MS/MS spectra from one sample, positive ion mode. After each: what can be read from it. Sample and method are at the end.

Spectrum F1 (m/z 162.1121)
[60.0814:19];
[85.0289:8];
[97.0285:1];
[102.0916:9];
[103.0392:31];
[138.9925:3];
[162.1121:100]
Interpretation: Composition C7H16NO3+; not identified further. Elutes at 9.9 min.

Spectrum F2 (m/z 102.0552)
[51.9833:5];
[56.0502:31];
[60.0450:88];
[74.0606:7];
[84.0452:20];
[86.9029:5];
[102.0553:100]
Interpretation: Composition C4H8NO2+; not identified further. May be an in-source fragment. Elutes at 9.8 min.

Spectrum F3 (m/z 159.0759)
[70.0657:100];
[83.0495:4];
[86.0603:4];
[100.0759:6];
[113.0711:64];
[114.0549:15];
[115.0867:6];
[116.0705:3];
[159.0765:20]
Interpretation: Composition C6H11N2O3+; not identified further. Class: Carboxylic acids and derivatives. Elutes at 10.0 min.

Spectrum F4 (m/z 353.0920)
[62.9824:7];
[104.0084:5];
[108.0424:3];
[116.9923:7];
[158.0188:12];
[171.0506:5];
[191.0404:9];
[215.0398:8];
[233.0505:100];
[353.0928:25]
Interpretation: No annotation. Elutes at 10.0 min.

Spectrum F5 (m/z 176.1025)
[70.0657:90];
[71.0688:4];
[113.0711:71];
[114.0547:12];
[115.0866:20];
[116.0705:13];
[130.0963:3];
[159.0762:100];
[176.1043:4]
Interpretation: Losses: H3N (ammonia) to 159.0762. Putatively Citrulline (C6H13N3O3, [M+H]+): NC(=O)NCCCC(N)C(=O)O. Compound class: Carboxylic acids and derivatives. Elutes at 10.0 min.

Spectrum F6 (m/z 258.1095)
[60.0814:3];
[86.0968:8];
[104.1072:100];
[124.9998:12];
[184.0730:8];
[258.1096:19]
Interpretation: Neutral formula C8H20NO6P ([M+H]+); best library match Glycero-3-phosphocholine, SMILES O(CC(O)CO)P(=O)([O-])OCC[N+](C)(C)C. Compound class: Lipids and lipid-like molecules / Glycerophospholipids. Elutes at 9.7 min.

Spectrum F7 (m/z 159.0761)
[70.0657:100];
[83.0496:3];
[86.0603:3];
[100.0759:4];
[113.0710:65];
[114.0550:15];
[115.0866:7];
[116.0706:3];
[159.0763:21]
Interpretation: Composition C6H11N2O3+; not identified further. Class: Carboxylic acids and derivatives. Elutes at 9.8 min.

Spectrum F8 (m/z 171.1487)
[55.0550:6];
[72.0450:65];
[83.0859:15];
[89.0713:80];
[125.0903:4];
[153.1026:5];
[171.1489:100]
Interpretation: Assigned ions: 89.0713 C3H9N2O+, 83.0859 C6H11+, 72.0450 C3H6NO+. C9H19N2O+; most likely C9H18N2O as [M+H]+. No structure assigned. Elutes at 9.7 min.
Chance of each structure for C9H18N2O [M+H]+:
3-Cyclohexyl-1,1-dimethylurea, CN(C)C(=O)NC1CCCCC1: 28%
none of these: 72%

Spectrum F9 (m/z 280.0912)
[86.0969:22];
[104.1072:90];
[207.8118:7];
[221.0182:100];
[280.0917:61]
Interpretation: Best structure, with high confidence: Glycero-3-phosphocholine, C[N+](C)(C)CCOP(=O)([O-])OCC(O)CO (C8H20NO6P, [M+Na]+). Class: Glycerophospholipids. Elutes at 10.0 min.
Chance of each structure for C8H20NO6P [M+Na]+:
Glycero-3-phosphocholine, C[N+](C)(C)CCOP(=O)([O-])OCC(O)CO: 98%
none of these: 2%

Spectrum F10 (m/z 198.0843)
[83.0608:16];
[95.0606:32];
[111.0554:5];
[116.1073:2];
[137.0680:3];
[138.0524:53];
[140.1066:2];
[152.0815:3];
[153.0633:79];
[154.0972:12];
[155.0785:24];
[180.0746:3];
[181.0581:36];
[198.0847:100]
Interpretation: Formula C6H13N3O3, ion [M+Na]+. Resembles Citrulline (C(CCC(N)C(=O)O)NC(N)=O) but not peak for peak; possibly an isomer. Class: Organic acids and derivatives > Carboxylic acids and derivatives. Elutes at 10.0 min.

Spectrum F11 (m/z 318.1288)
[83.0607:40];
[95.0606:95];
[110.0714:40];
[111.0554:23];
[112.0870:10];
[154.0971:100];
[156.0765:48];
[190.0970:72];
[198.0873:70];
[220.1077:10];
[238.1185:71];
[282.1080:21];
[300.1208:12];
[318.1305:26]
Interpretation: C12H20N3O7+; most likely C12H19N3O7 as [M+H]+. No structure assigned. Class: Carboxylic acids and derivatives. Elutes at 9.8 min.
Chance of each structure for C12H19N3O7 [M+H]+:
O=CC(NC(Cc1cnc[nH]1)C(=O)O)C(O)C(O)C(O)CO (in silico): 14%
O=C(O)C(Cc1cnc[nH]1)NC1OC(CO)C(O)C(O)C1O: 4%
none of these: 82%

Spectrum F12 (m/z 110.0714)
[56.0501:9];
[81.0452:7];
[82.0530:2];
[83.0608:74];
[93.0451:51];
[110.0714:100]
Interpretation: Main product ions: 93.0451 C5H5N2+, 83.0608 C4H7N2+, 81.0452 C4H5N2+, 56.0501 C3H6N+. Composition C5H8N3+; not identified further. Elutes at 10.0 min.

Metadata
Sample origin: Homo sapiens
Instrument: Q-Exactive HF
Run details: treatment: after mindfulness training; time: after training
Study: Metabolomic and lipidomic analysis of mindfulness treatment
